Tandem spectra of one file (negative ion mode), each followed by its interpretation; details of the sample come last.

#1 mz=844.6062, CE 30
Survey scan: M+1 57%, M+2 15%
168.0431	7 C4H11NO4P-
224.0692	4 C7H15NO5P-
267.2330	90 C17H31O2-
268.2364	6
281.2486	99 C18H33O2-
282.2520	7
283.2643	7 C18H35O2-
295.2642	100 C19H35O2-
296.2678	7
492.3097	4 C24H47NO7P-
506.3251	4 C25H49NO7P-
520.3407	4
770.5709	56 C43H81NO8P-
771.5743	10
Interpretation: phosphatidylcholine; PC 36:2; C44H84NO8P; [M+CH3COO]-. Only the total of carbons and double bonds is known. Elutes at 824 s.

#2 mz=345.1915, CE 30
50.0634	12
57.0346	16 C3H5O-
59.0138	100 C2H3O2-
95.0980	15
97.0657	17 C6H9O-
113.0614	16 C6H9O2-
153.0917	14 C9H13O2-
257.3097	14
Interpretation: Composition C17H29O7-; not identified further. Elutes at 825 s.

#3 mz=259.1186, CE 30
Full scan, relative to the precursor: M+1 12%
59.0139	57 C2H3O2-
87.0030	15
87.0085	84 C3H3O3-
99.0454	32 C5H7O2-
111.0823	19 C7H11O-
259.1193	100 C12H19O6- precursor
Interpretation: Composition C12H19O6-; not identified further. Elutes at 827 s.

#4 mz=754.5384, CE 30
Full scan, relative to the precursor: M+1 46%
140.0122	5 C2H7NO4P-
196.0385	4 C5H11NO5P-
269.2493	5 C17H33O2-
277.2180	4 C18H29O2-
279.2330	100 C18H31O2-
280.2374	4
295.2644	52 C19H35O2-
305.2498	16
307.2657	3
492.3086	4
754.5366	13 C42H77NO8P- precursor
Interpretation: Level 3: PE 18:2_19:1 | C42H78NO8P | [M-H]-. Elutes at 824 s.

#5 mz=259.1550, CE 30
57.0350	23 C3H5O-
59.0138	71 C2H3O2-
87.0086	100 C3H3O3-
99.0451	38 C5H7O2-
143.0723	20 C7H11O3-
259.1556	69 C13H23O5- precursor
Interpretation: Composition C13H23O5-; not identified further. Elutes at 826 s.

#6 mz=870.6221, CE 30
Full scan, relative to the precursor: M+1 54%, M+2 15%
168.0434	8 C4H11NO4P-
224.0695	5 C7H15NO5P-
279.1943	5
279.2328	84 C18H31O2-
280.2369	5
281.2094	4
281.2485	79 C18H33O2-
281.2855	5 C19H37O-
282.2536	5
307.2641	100 C20H35O2-
308.2678	6
309.2798	49 C20H37O2-
310.2835	5
506.3250	4 C25H49NO7P-
796.5881	48 C45H83NO8P-
797.5891	11
Interpretation: Level 3: PC 38:3 | C46H86NO8P | [M+CH3COO]-. Elutes at 827 s.

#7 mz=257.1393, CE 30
57.0348	40 C3H5O-
59.0137	30 C2H3O2-
63.9234	31
87.0087	46 C3H3O3-
115.0401	35 C5H7O3-
150.8833	28
153.0925	56 C9H13O2-
257.1405	100 C13H21O5- precursor
Interpretation: Composition C13H21O5-; not identified further. Elutes at 823 s.

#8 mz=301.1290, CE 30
59.0140	100 C2H3O2-
87.0086	34 C3H3O3-
301.1273	29 C14H21O7- precursor
Interpretation: Composition C14H21O7-; not identified further. Elutes at 821 s.

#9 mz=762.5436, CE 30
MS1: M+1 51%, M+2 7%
79.8848	3
203.1801	4 C15H23-
257.2275	19 C19H29-
267.2689	4 C18H35O-
301.2172	100 C20H29O2-
302.2241	7
303.2346	4
336.9492	4
460.3190	8 C24H47NO5P-
466.4263	4 C29H56NO3-
478.3328	23
762.5450	11 C44H77NO7P- precursor
Interpretation: C44H77NO7P-; most likely C44H78NO7P as [M-H]-. No structure assigned. Likely class: Glycerophospholipids. Elutes at 822 s.

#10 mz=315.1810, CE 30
59.0138	100 C2H3O2-
87.0089	15 C3H3O3-
200.8629	15
315.1826	34 C16H27O6- precursor
Interpretation: Composition C16H27O6-; not identified further. Elutes at 823 s.

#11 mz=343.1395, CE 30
59.0139	100 C2H3O2-
70.8852	18
73.0295	26 C3H5O2-
87.0087	32 C3H3O3-
113.1086	19
131.1086	18 C7H15O2-
224.2168	19
Interpretation: Composition C16H23O8-; not identified further. Elutes at 827 s.

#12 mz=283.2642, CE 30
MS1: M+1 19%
57.0344	1 C3H5O-
83.0500	1 C5H7O-
99.0452	1 C5H7O2-
239.1651	1
283.2642	100 C18H35O2- precursor
Interpretation: Composition C18H35O2-; not identified further. May be an in-source fragment. Elutes at 825 s.

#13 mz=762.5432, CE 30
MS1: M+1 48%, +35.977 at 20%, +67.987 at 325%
247.2641	9
257.2271	13 C19H29-
301.2173	100 C20H29O2-
432.4648	9
478.3325	21
762.5517	12 C44H77NO7P- precursor
Interpretation: C44H77NO7P-; most likely C44H78NO7P as [M-H]-. No structure assigned. Likely class: Glycerophospholipids. Elutes at 827 s.

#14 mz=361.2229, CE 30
59.0137	100 C2H3O2-
71.0139	23 C3H3O2-
73.0294	21 C3H5O2-
92.0312	16
97.0660	25 C6H9O-
113.0614	27 C6H9O2-
140.0817	16
326.7263	18
Interpretation: Composition C18H33O7-; not identified further. Elutes at 826 s.

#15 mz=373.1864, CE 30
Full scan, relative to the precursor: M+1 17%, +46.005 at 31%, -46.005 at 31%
57.0346	16 C3H5O-
59.0139	100 C2H3O2-
87.0085	21 C3H3O3-
106.0317	15
113.0601	21 C6H9O2-
373.1867	22 C18H29O8- precursor
Interpretation: Composition C18H29O8-; not identified further. Elutes at 827 s.

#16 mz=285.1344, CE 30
59.0140	100 C2H3O2-
87.0087	44 C3H3O3-
285.1360	47 C14H21O6- precursor
Interpretation: Composition C14H21O6-; not identified further. Elutes at 823 s.

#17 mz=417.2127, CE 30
57.0341	14 C3H5O-
59.0138	100 C2H3O2-
83.0133	14 C4H3O2-
84.0336	14
89.1162	12
113.0610	16 C6H9O2-
131.8439	12
164.8125	13
Interpretation: Composition C20H33O9-; not identified further. Elutes at 821 s.

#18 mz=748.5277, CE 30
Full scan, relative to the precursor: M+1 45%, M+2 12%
140.0119	4
203.1807	3
257.2277	20 C19H29-
301.2174	100 C20H29O2-
302.2211	7
446.3056	9
464.3146	25 C23H47NO6P-
748.5280	10 C43H75NO7P- precursor
Interpretation: Composition C43H75NO7P-; not identified further. Likely class: Glycerophospholipids. Elutes at 822 s.

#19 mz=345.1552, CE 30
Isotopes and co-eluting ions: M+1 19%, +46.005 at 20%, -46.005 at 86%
57.0345	18 C3H5O-
59.0138	100 C2H3O2-
87.0089	30 C3H3O3-
97.0660	17 C6H9O-
172.8244	18
300.8906	15
345.1558	25 C16H25O8- precursor
Interpretation: Tentative composition C16H25O8-. Elutes at 826 s.

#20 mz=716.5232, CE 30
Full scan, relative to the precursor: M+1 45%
140.0115	5 C2H7NO4P-
196.0381	3
241.2173	30 C15H29O2-
255.2328	46 C16H31O2-
267.2328	16 C17H31O2-
269.2490	7 C17H33O2-
281.2485	100 C18H33O2-
282.2509	6
295.2642	21 C19H35O2-
452.2783	4 C21H43NO7P-
716.5243	14 C39H75NO8P- precursor
Interpretation: phosphatidylethanolamine; PE 34:1; C39H76NO8P; [M-H]-. Sum composition; the individual chains are not resolved. Elutes at 827 s.

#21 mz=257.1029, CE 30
73.0297	28 C3H5O2-
87.0090	27 C3H3O3-
97.0664	34 C6H9O-
99.0457	26 C5H7O2-
111.0446	33 C6H7O2-
153.0929	34 C9H13O2-
155.0711	24 C8H11O3-
213.0783	26
257.1032	100 C12H17O6- precursor
Interpretation: Composition C12H17O6-; not identified further. Elutes at 826 s.

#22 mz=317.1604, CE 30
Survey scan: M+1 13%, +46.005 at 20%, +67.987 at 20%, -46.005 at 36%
57.0346	21 C3H5O-
59.0138	100 C2H3O2-
69.9299	12
87.0090	19 C3H3O3-
99.0452	55 C5H7O2-
143.0709	16 C7H11O3-
257.1401	15 C13H21O5-
317.1581	18 C15H25O7- precursor
Interpretation: Composition C15H25O7-; not identified further. Elutes at 826 s.

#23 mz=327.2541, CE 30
59.0139	51 C2H3O2-
113.0611	21 C6H9O2-
309.2440	26 C19H33O3-
327.2543	100 C19H35O4- precursor
Interpretation: Composition C19H35O4-; not identified further. Elutes at 823 s.

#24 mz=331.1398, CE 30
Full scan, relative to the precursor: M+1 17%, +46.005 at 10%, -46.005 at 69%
57.0345	8 C3H5O-
59.0138	100 C2H3O2-
87.0087	9 C3H3O3-
143.0740	8
271.1189	12 C13H19O6-
Interpretation: Composition C15H23O8-; not identified further. Elutes at 827 s.

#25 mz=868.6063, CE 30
279.2347	24
283.2658	49
295.2641	26 C19H35O2-
303.2325	100 C20H31O2-
304.2380	28
305.2487	93 C20H33O2-
463.0704	17
538.4213	18
808.5895	18
Interpretation: Level 3: PC 19:1_20:3 | C47H86NO8P | [M+HCOO]-. Double-bond positions are not determined. Elutes at 822 s.

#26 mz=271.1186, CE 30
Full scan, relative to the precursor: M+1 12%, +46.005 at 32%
59.0138	40 C2H3O2-
73.0295	31 C3H5O2-
87.0088	41 C3H3O3-
183.1030	25 C10H15O3-
227.1297	34 C12H19O4-
271.1200	100 C13H19O6- precursor
Interpretation: Composition C13H19O6-; not identified further. Elutes at 826 s.

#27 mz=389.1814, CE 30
59.0138	100 C2H3O2-
87.0094	7 C3H3O3-
99.0451	7 C5H7O2-
148.9572	5
Interpretation: Composition C18H29O9-; not identified further. Elutes at 826 s.

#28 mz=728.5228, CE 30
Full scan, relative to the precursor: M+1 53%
267.2335	66 C17H31O2-
269.2496	20 C17H33O2-
279.2332	100 C18H31O2-
280.2367	60
281.2467	61
321.8686	6
526.9470	8
Interpretation: C40H75NO8P-; most likely C40H76NO8P as [M-H]-. No structure assigned. Likely class: Glycerophospholipids. Elutes at 824 s.

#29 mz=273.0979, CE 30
57.0345	27 C3H5O-
59.0138	100 C2H3O2-
73.0295	19 C3H5O2-
87.0091	49 C3H3O3-
96.9014	20
147.1835	19
210.9645	19
213.0777	83 C10H13O5-
273.0980	66 C12H17O7- precursor
Interpretation: Composition C12H17O7-; not identified further. Elutes at 826 s.

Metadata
Instrument: Thermo Orbitrap ID-X Tribrid
This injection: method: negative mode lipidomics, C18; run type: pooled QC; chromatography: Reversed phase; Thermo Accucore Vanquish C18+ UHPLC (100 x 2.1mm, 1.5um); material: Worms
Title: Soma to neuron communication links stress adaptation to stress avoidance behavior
